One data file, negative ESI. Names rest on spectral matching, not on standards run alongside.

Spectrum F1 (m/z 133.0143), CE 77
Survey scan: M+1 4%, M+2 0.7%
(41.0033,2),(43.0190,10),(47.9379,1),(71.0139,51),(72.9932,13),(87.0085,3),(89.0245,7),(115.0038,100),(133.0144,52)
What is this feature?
[M-H]- of Malic acid (C4H6O5); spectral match. O=C(O)CC(O)C(=O)O. Compound class: Organic acids and derivatives / Hydroxy acids and derivatives. Retention time: 890 s.
Assigned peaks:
- 41.0033 C2HO- (loss of C2H4O4)
- 43.0190 C2H3O- (loss of C2H2O4)
- 71.0139 C3H3O2- (loss of CH2O3)
- 72.9932 C2HO3- (loss of C2H4O2)
- 87.0085 C3H3O3- (loss of CH2O2)
- 89.0245 C3H5O3- (loss of CO2)
- 115.0038 C4H3O4- (loss of H2O)
- 133.0144 C4H5O5- (precursor)

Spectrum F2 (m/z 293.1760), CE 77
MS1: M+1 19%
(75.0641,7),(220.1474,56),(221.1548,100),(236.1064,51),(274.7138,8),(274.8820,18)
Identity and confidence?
Level 4: C17H25O4-. Retention time: 890 s.
Assigned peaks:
- 220.1474 C14H20O2-•
- 221.1548 C14H21O2- (loss of C3H4O2)
- 236.1064 C13H16O4-•

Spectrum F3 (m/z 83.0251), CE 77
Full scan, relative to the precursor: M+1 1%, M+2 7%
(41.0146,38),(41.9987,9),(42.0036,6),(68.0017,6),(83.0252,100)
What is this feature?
Ion C3H3N2O-, likely [M-H]- of C3H4N2O; structure open. (p = 0.99). Retention time: 893 s.
Ranked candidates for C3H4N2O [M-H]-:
- N-cyanoacetamide, CC(=O)NC#N 0.37
- not listed 0.63
Assigned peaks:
- 41.9987 CNO- (loss of C2H3N)
- 68.0017 C2N2O-•
- 83.0252 C3H3N2O- (precursor)

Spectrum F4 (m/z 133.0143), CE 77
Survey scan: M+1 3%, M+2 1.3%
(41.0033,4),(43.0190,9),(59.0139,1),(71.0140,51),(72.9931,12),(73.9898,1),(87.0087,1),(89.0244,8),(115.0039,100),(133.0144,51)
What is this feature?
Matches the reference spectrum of Malic acid. Formula C4H6O5, ion [M-H]-, structure O=C(O)CC(O)C(=O)O. (Organic acids and derivatives > Hydroxy acids and derivatives). Retention time: 893 s.
Assigned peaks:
- 41.0033 C2HO- (loss of C2H4O4)
- 43.0190 C2H3O- (loss of C2H2O4)
- 59.0139 C2H3O2- acetate or sugar cross-ring ion
- 71.0140 C3H3O2- (loss of CH2O3)
- 72.9931 C2HO3- (loss of C2H4O2)
- 87.0087 C3H3O3- (loss of CH2O2)
- 89.0244 C3H5O3- (loss of CO2)
- 115.0039 C4H3O4- (loss of H2O)
- 133.0144 C4H5O5- (precursor)

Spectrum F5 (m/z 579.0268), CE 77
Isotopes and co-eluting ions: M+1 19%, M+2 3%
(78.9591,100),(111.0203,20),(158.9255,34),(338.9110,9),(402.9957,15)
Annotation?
Ion C15H21N2O18P2-, likely [M-H]- of C15H22N2O18P2; structure open. (p = 0.99). Retention time: 893 s.
Ranked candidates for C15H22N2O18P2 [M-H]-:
- Uridine 5'-diphosphoglucuronic acid, O=C(O)C1OC(OP(=O)(O)OP(=O)(O)OCC2OC(n3ccc(=O)[nH]c3=O)C(O)C2O)C(O)C(O)C1O 0.30
- O=CC(O)C(O)C(O)C(O)C(=O)OP(=O)(OCC1OC(n2ccc(=O)[nH]c2=O)C(O)C1O)OP(=O)(O)O 0.13
- O=C(OC1C(COP(=O)(O)OP(=O)(O)O)OC(n2ccc(=O)[nH]c2=O)C1O)C(=O)C(O)C(O)C(O)CO 0.11
- O=CC(O)C(O)C(O)C(O)C(=O)OCC1OC(n2ccc(=O)[nH]c2=O)C(O)C1OP(=O)(O)OP(=O)(O)O 0.06
- O=C(OP(=O)(OCC1OC(n2ccc(=O)[nH]c2=O)C(O)C1O)OP(=O)(O)O)C1OC(O)C(O)C(O)C1O 0.06
- not listed 0.34
Assigned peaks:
- 78.9591 O3P-
- 111.0203 C4H3N2O2-
- 402.9957 C9H13N2O12P2-

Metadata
Species: Escherichia coli
Instrument: Thermo Orbitrap Exploris 240
Material: bacterial cell pellet
Time: 0 h
Dose: 4x MIC
Strain: clinical isolate
Dataset: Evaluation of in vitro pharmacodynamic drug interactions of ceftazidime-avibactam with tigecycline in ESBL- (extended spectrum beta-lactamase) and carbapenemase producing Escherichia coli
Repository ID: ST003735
